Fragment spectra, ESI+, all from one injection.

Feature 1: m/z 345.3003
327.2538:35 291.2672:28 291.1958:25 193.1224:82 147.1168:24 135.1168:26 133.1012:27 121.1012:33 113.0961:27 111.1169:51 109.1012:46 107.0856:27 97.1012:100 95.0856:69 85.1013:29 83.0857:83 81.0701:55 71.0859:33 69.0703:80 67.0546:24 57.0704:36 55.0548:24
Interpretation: C20H41O4+; most likely C20H40O4 as [M+H]+. No structure assigned. Class: Fatty Acyls. Estimated probability 0.99. Observed at 303 s.
Peak assignments: 55.0548 C4H7+ | 57.0704 C4H9+ | 67.0546 C5H7+ | 69.0703 C5H9+ | 71.0859 C5H11+ | 81.0701 C6H9+ | 83.0857 C6H11+ | 85.1013 C6H13+ | 95.0856 C7H11+ | 97.1012 C7H13+ | 107.0856 C8H11+ | 109.1012 C8H13+ | 111.1169 C8H15+ | 113.0961 C7H13O+ | 135.1168 C10H15+ | 147.1168 C11H15+ loss of C9H26O4 | 291.2672 C20H35O+ loss of 3 H2O

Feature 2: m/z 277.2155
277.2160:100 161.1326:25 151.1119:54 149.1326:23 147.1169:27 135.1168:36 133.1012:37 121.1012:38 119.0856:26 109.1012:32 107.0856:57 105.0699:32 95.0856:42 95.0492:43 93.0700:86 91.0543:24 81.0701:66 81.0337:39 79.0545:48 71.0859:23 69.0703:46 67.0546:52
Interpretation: Composition C16H30NaO2+; not identified further. Another ion of the same compound would help confirm this. Estimated probability 0.95. Observed at 316 s.
Peak assignments: 67.0546 C5H7+ | 69.0703 C5H9+ | 71.0859 C5H11+ | 79.0545 C6H7+ loss of C10H23NaO2 | 81.0337 C5H5O+ loss of C11H25NaO | 81.0701 C6H9+ loss of C10H21NaO2 | 91.0543 C7H7+ loss of C9H23NaO2 | 93.0700 C7H9+ loss of C9H21NaO2 | 95.0492 C6H7O+ loss of C10H23NaO | 95.0856 C7H11+ loss of C9H19NaO2 | 105.0699 C8H9+ loss of C8H21NaO2 | 107.0856 C8H11+ loss of C8H19NaO2 | 109.1012 C8H13+ loss of C8H17NaO2 | 119.0856 C9H11+ loss of C7H19NaO2 | 135.1168 C10H15+ loss of C6H15NaO2 | 147.1169 C11H15+ loss of C5H15NaO2 | 149.1326 C11H17+ loss of C5H13NaO2 | 151.1119 C10H15O+ loss of C6H15NaO | 277.2160 C16H30NaO2+ (precursor)

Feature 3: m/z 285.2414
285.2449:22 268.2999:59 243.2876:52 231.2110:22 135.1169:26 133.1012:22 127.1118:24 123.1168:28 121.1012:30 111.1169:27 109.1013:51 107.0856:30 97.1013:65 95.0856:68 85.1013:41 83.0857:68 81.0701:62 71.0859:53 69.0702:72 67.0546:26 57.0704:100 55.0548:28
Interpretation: Composition C17H33O3+; not identified further. Estimated probability 1.00. Observed at 321 s.
Peak assignments: 55.0548 C4H7+ | 57.0704 C4H9+ | 67.0546 C5H7+ | 69.0702 C5H9+ | 71.0859 C5H11+ | 81.0701 C6H9+ | 83.0857 C6H11+ | 85.1013 C6H13+ | 95.0856 C7H11+ loss of C10H22O3 | 97.1013 C7H13+ loss of C10H20O3 | 107.0856 C8H11+ loss of C9H22O3 | 109.1013 C8H13+ loss of C9H20O3 | 111.1169 C8H15+ loss of C9H18O3 | 123.1168 C9H15+ loss of C8H18O3 | 127.1118 C8H15O+ loss of C9H18O2 | 135.1169 C10H15+ loss of C7H18O3 | 231.2110 C17H27+ loss of 3 H2O | 285.2449 C17H33O3+ (precursor)

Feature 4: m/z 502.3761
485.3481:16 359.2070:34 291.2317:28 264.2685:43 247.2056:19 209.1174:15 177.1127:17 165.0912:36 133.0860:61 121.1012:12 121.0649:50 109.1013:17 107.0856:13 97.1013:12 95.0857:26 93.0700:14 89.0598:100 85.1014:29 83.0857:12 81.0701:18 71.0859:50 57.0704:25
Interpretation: Composition C27H52NO7+; not identified further. Estimated probability 0.95. Observed at 324 s.
Peak assignments: 57.0704 C4H9+ | 71.0859 C5H11+ | 81.0701 C6H9+ | 83.0857 C6H11+ | 85.1014 C6H13+ | 93.0700 C7H9+ | 95.0857 C7H11+ | 97.1013 C7H13+ | 107.0856 C8H11+ | 109.1013 C8H13+ | 121.0649 C8H9O+ | 165.0912 C10H13O2+ | 209.1174 C12H17O3+ | 247.2056 C17H27O+ | 264.2685 C18H34N+ | 359.2070 C18H31O7+ loss of C9H21N | 485.3481 C27H49O7+ loss of NH3

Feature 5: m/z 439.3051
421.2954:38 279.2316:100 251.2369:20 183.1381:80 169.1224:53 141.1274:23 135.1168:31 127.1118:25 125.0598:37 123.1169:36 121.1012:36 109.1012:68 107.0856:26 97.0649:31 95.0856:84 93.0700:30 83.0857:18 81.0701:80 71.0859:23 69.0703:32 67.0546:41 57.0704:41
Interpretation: Formula only (level 4): ion C25H43O6+; adduct uncertain. Observed at 325 s.
Peak assignments: 57.0704 C4H9+ | 67.0546 C5H7+ | 69.0703 C5H9+ | 71.0859 C5H11+ | 81.0701 C6H9+ | 83.0857 C6H11+ | 93.0700 C7H9+ | 95.0856 C7H11+ | 97.0649 C6H9O+ | 107.0856 C8H11+ | 109.1012 C8H13+ | 123.1169 C9H15+ | 125.0598 C7H9O2+ | 127.1118 C8H15O+ | 135.1168 C10H15+ | 141.1274 C9H17O+ | 169.1224 C10H17O2+ | 183.1381 C11H19O2+ | 251.2369 C17H31O+ loss of C8H12O5 | 279.2316 C18H31O2+ loss of C7H12O4 | 421.2954 C25H41O5+ loss of H2O

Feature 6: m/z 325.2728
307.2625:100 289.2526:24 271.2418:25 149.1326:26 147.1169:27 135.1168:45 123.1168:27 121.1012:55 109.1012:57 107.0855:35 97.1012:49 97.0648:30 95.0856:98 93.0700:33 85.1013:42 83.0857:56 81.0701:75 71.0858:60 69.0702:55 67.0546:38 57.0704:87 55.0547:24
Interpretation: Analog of FA 16:1; mass difference +70.0419, +C4H6O. Likely C20H36O3, observed as [M+H]+. The formula is firmer than the structure. Observed at 330 s.
Peak assignments: 55.0547 C4H7+ | 57.0704 C4H9+ | 67.0546 C5H7+ | 69.0702 C5H9+ | 71.0858 C5H11+ | 81.0701 C6H9+ | 83.0857 C6H11+ | 85.1013 C6H13+ | 93.0700 C7H9+ | 95.0856 C7H11+ | 97.0648 C6H9O+ | 97.1012 C7H13+ | 107.0855 C8H11+ | 109.1012 C8H13+ | 123.1168 C9H15+ | 135.1168 C10H15+ loss of C10H22O3 | 149.1326 C11H17+ loss of C9H20O3 | 289.2526 C20H33O+ loss of 2 H2O | 307.2625 C20H35O2+ loss of H2O

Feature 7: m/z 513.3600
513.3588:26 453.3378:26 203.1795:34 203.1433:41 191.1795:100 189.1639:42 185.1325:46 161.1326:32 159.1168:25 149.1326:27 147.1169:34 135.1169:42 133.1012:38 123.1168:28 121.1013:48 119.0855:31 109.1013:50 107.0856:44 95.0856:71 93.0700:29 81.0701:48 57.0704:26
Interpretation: Formula only (level 4): ion C32H49O5+; adduct uncertain. Observed at 333 s.
Peak assignments: 57.0704 C4H9+ | 81.0701 C6H9+ | 93.0700 C7H9+ | 95.0856 C7H11+ | 107.0856 C8H11+ | 109.1013 C8H13+ | 119.0855 C9H11+ | 123.1168 C9H15+ | 135.1169 C10H15+ | 147.1169 C11H15+ | 149.1326 C11H17+ | 159.1168 C12H15+ | 161.1326 C12H17+ | 185.1325 C14H17+ | 189.1639 C14H21+ | 191.1795 C14H23+ | 203.1433 C14H19O+ | 203.1795 C15H23+ | 453.3378 C30H45O3+ loss of C2H4O2 | 513.3588 C32H49O5+ (precursor)

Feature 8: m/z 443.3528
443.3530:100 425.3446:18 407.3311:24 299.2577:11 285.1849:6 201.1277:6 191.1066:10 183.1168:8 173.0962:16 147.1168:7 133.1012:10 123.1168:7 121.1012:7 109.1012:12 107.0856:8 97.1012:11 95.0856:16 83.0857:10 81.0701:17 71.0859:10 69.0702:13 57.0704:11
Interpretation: Level 3: related to the [M+H-H2O]+ ion of cholestan-6-oxo-3,5-diol (LMST01010126), CC(C)CCCC(C)C1CCC2C3CC(=O)C4(O)CC(O)CCC4(C)C3CCC12C, with +C2H2O (+42.0106 Da). Ion formula C29H47O3+. The formula is firmer than the structure. Observed at 338 s.
Peak assignments: 57.0704 C4H9+ | 69.0702 C5H9+ | 71.0859 C5H11+ | 81.0701 C6H9+ | 83.0857 C6H11+ | 95.0856 C7H11+ | 97.1012 C7H13+ | 107.0856 C8H11+ | 109.1012 C8H13+ | 123.1168 C9H15+ | 147.1168 C11H15+ | 173.0962 C12H13O+ | 201.1277 C14H17O+ | 407.3311 C29H43O+ loss of 2 H2O | 425.3446 C29H45O2+ loss of H2O | 443.3530 C29H47O3+ (precursor)

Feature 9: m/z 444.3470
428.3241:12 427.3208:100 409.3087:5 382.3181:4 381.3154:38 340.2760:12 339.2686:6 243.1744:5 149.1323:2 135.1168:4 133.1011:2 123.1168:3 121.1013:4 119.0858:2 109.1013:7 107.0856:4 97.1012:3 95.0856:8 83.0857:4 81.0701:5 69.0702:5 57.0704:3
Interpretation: The ion is best explained as C28H46NO3+. Observed at 342 s.
Peak assignments: 69.0702 C5H9+ | 81.0701 C6H9+ | 95.0856 C7H11+ | 109.1013 C8H13+ | 243.1744 C17H23O+ | 339.2686 C24H35O+ loss of C4H11NO2 | 340.2760 C24H36O+• | 381.3154 C27H41O+ loss of CH5NO2 | 409.3087 C28H41O2+ loss of H2O + NH3 | 427.3208 C28H43O3+ loss of NH3

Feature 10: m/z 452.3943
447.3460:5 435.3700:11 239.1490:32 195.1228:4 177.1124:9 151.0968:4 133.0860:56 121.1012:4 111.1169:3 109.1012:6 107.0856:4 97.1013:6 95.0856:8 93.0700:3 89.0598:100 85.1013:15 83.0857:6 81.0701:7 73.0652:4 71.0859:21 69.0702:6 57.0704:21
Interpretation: C24H54NO6+; most likely C24H50O6 as [M+NH4]+. No structure assigned. Class: Organooxygen compounds. Estimated probability 0.97. Observed at 343 s.
Candidates for C24H50O6 [M+NH4]+, with the chance of each: CCCCCCCCCCCCCCOCCOCCOCCOCCOCCO 0.56 | none of these 0.44
Peak assignments: 57.0704 C4H9+ | 69.0702 C5H9+ | 71.0859 C5H11+ | 81.0701 C6H9+ | 83.0857 C6H11+ | 85.1013 C6H13+ | 95.0856 C7H11+ | 97.1013 C7H13+ | 109.1012 C8H13+ | 151.0968 C6H15O4+ | 239.1490 C10H23O6+ | 435.3700 C24H51O6+ loss of NH3

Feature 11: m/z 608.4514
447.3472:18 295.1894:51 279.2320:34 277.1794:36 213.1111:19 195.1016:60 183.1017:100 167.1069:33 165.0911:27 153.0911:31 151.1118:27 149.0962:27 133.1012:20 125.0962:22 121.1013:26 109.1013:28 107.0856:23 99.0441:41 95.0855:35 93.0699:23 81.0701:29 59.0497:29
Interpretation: C35H62NO7+; most likely C35H58O7 as [M+NH4]+. No structure assigned. Estimated probability 0.92. Observed at 345 s.
Peak assignments: 59.0497 C3H7O+ | 81.0701 C6H9+ | 93.0699 C7H9+ | 95.0855 C7H11+ | 99.0441 C5H7O2+ | 107.0856 C8H11+ | 109.1013 C8H13+ | 151.1118 C10H15O+ | 153.0911 C9H13O2+ | 165.0911 C10H13O2+ | 167.1069 C10H15O2+ | 183.1017 C10H15O3+ | 195.1016 C11H15O3+ | 213.1111 C11H17O4+ | 277.1794 C17H25O3+ | 279.2320 C18H31O2+ | 295.1894 C17H27O4+ | 447.3472 C28H47O4+ loss of C7H15NO3

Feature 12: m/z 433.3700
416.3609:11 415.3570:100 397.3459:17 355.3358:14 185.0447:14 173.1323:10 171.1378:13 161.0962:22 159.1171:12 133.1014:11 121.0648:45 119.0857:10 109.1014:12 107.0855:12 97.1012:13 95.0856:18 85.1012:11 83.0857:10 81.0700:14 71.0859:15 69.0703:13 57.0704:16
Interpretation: Best ion formula, uncertain: C28H49O3+. Another ion of the same compound would help confirm this. Estimated probability 0.55. Observed at 361 s.
Peak assignments: 57.0704 C4H9+ | 69.0703 C5H9+ | 71.0859 C5H11+ | 81.0700 C6H9+ | 83.0857 C6H11+ | 85.1012 C6H13+ | 95.0856 C7H11+ | 97.1012 C7H13+ | 107.0855 C8H11+ | 109.1014 C8H13+ | 119.0857 C9H11+ | 121.0648 C8H9O+ | 159.1171 C12H15+ | 161.0962 C11H13O+ | 171.1378 C10H19O2+ | 173.1323 C13H17+ | 355.3358 C26H43+ loss of C2H6O3 | 397.3459 C28H45O+ loss of 2 H2O | 415.3570 C28H47O2+ loss of H2O

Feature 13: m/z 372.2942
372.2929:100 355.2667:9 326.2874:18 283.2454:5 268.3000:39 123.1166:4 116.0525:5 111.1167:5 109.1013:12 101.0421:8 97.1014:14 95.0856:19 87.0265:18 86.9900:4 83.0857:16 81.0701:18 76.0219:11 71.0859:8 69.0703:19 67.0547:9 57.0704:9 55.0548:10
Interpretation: C21H42NO2S+; most likely C21H41NO2S as [M+H]+. No structure assigned. Class: Carboxylic acids and derivatives. Estimated probability 0.92. Observed at 363 s.
Candidates for C21H41NO2S [M+H]+, with the chance of each: CCCCCCCCCCCCCCCCCC1NC(C(=O)O)CS1 (in silico) 0.20 | none of these 0.80
Peak assignments: 55.0548 C4H7+ | 57.0704 C4H9+ | 67.0547 C5H7+ | 69.0703 C5H9+ | 71.0859 C5H11+ | 76.0219 C2H6NS+ | 81.0701 C6H9+ | 83.0857 C6H11+ | 86.9900 C3H3OS+ | 87.0265 C4H7S+ | 95.0856 C7H11+ | 97.1014 C7H13+ | 101.0421 C5H9S+ | 109.1013 C8H13+ | 111.1167 C8H15+ | 116.0525 C5H10NS+ | 123.1166 C9H15+ | 268.3000 C18H38N+ loss of C3H4O2S | 283.2454 C18H35S+ loss of C3H7NO2 | 326.2874 C20H40NS+ loss of CH2O2 | 355.2667 C21H39O2S+ loss of NH3 | 372.2929 C21H42NO2S+ (precursor)

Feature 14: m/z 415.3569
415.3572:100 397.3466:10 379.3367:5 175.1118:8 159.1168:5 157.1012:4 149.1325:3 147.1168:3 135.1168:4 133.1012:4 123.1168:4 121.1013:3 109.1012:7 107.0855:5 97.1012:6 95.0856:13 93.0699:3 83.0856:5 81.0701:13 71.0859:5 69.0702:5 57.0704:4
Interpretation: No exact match. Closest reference: cholestan-6-oxo-3,5-diol (LMST01010126), CC(C)CCCC(C)C1CCC2C3CC(=O)C4(O)CC(O)CCC4(C)C3CCC12C ([M+H-H2O]+ 401.3414), shifted by +14.0157 (+CH2). Ion formula C28H47O2+. Suggests one more CH2 (methylated form or homolog). Treat the relationship as a lead only. Observed at 371 s.
Peak assignments: 57.0704 C4H9+ | 69.0702 C5H9+ | 71.0859 C5H11+ | 81.0701 C6H9+ | 83.0856 C6H11+ | 93.0699 C7H9+ | 95.0856 C7H11+ | 97.1012 C7H13+ | 107.0855 C8H11+ | 109.1012 C8H13+ | 123.1168 C9H15+ | 135.1168 C10H15+ | 147.1168 C11H15+ | 149.1325 C11H17+ | 157.1012 C12H13+ | 159.1168 C12H15+ | 175.1118 C12H15O+ | 379.3367 C28H43+ loss of 2 H2O | 397.3466 C28H45O+ loss of H2O | 415.3572 C28H47O2+ (precursor)

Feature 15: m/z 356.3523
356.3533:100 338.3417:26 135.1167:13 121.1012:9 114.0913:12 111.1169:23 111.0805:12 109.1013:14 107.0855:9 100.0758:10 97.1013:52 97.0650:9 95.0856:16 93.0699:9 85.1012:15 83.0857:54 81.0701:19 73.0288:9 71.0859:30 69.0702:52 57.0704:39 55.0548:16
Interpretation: Composition C22H46NO2+; not identified further. Class: Fatty Acyls. Estimated probability 1.00. Observed at 374 s.
Peak assignments: 55.0548 C4H7+ | 57.0704 C4H9+ | 69.0702 C5H9+ | 71.0859 C5H11+ | 73.0288 C3H5O2+ | 81.0701 C6H9+ | 83.0857 C6H11+ | 85.1012 C6H13+ | 93.0699 C7H9+ | 95.0856 C7H11+ | 97.0650 C6H9O+ | 97.1013 C7H13+ | 100.0758 C5H10NO+ | 107.0855 C8H11+ | 109.1013 C8H13+ | 111.0805 C7H11O+ | 111.1169 C8H15+ | 114.0913 C6H12NO+ | 135.1167 C10H15+ | 338.3417 C22H44NO+ loss of H2O | 356.3533 C22H46NO2+ (precursor)

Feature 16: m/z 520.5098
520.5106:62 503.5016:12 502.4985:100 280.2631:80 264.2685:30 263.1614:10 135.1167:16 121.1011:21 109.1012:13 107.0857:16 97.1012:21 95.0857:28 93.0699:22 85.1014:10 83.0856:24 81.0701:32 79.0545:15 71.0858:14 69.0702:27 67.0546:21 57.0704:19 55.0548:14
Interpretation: Best ion formula, uncertain: C34H66NO2+. Estimated probability 0.81. Observed at 379 s.
Peak assignments: 55.0548 C4H7+ | 57.0704 C4H9+ | 67.0546 C5H7+ | 69.0702 C5H9+ | 71.0858 C5H11+ | 79.0545 C6H7+ | 81.0701 C6H9+ | 83.0856 C6H11+ | 85.1014 C6H13+ | 93.0699 C7H9+ | 95.0857 C7H11+ | 97.1012 C7H13+ | 107.0857 C8H11+ | 109.1012 C8H13+ | 135.1167 C10H15+ | 264.2685 C18H34N+ | 280.2631 C18H34NO+ | 502.4985 C34H64NO+ loss of H2O | 520.5106 C34H66NO2+ (precursor)

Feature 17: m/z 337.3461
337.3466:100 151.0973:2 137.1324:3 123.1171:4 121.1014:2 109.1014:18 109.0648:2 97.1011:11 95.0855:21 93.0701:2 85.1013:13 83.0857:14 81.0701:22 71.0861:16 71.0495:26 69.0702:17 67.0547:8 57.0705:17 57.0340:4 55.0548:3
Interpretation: Composition C23H45O+; not identified further. Estimated probability 0.94. Observed at 385 s.
Candidates for C23H46O2 [M+H-H2O]+, with the chance of each: 6-Hydroxy-4-tricosanone, CCCCCCCCCCCCCCCCCC(O)CC(=O)CCC 0.11 | CCCCCCCCCCCCCCCCCCCC(=O)CCCO (in silico) 0.04 | none of these 0.85
Peak assignments: 55.0548 C4H7+ | 57.0340 C3H5O+ | 57.0705 C4H9+ | 67.0547 C5H7+ | 69.0702 C5H9+ | 71.0495 C4H7O+ | 71.0861 C5H11+ | 81.0701 C6H9+ | 83.0857 C6H11+ | 85.1013 C6H13+ | 93.0701 C7H9+ | 95.0855 C7H11+ | 97.1011 C7H13+ | 109.1014 C8H13+ | 123.1171 C9H15+ | 137.1324 C10H17+ | 337.3466 C23H45O+ (precursor)

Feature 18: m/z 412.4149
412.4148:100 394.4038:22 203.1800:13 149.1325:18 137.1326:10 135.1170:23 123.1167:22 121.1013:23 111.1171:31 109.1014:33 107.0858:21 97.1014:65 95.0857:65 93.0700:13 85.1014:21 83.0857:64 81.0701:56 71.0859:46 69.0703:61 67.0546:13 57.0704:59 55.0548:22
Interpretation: Best ion formula, uncertain: C26H54NO2+. Estimated probability 0.81. Observed at 446 s.
Peak assignments: 55.0548 C4H7+ | 57.0704 C4H9+ | 67.0546 C5H7+ | 69.0703 C5H9+ | 71.0859 C5H11+ | 81.0701 C6H9+ | 83.0857 C6H11+ | 85.1014 C6H13+ | 93.0700 C7H9+ | 95.0857 C7H11+ | 97.1014 C7H13+ | 107.0858 C8H11+ | 109.1014 C8H13+ | 111.1171 C8H15+ | 123.1167 C9H15+ | 135.1170 C10H15+ | 137.1326 C10H17+ | 149.1325 C11H17+ | 203.1800 C15H23+ | 394.4038 C26H52NO+ loss of H2O | 412.4148 C26H54NO2+ (precursor)

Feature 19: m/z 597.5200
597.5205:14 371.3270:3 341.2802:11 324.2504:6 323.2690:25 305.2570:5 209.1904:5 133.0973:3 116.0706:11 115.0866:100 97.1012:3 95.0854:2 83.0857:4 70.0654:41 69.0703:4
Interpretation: C35H69N2O5+; most likely C35H68N2O5 as [M+H]+. No structure assigned. Class: Carboxylic acids and derivatives. Estimated probability 0.99. Observed at 461 s.
Candidates for C35H68N2O5 [M+H]+, with the chance of each: CCCCCCCCCCCCCCCC(=O)OC(CCCCCCCCCCC)CC(=O)NC(CCCN)C(=O)O (in silico) 0.17 | CCCCCCCCCCCCCCCC(=O)OC(CCCCCC)CCCCCCC(=O)NC(CCCN)C(=O)O 0.13 | none of these 0.70
Peak assignments: 70.0654 C4H8N+ | 115.0866 C5H11N2O+ | 116.0706 C5H10NO2+ | 209.1904 C14H25O+ | 323.2690 C19H35N2O2+ | 341.2802 C19H37N2O3+ | 597.5205 C35H69N2O5+ (precursor)

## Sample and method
Species: Homo sapiens
Instrument: Q Exactive
Extract: ethanol-water (9:1)
Material: vagina
Method: C18 positive ESI, Q Exactive
Clinical group: healthy
Study: Amerindians UrbanizationGradient
Accession: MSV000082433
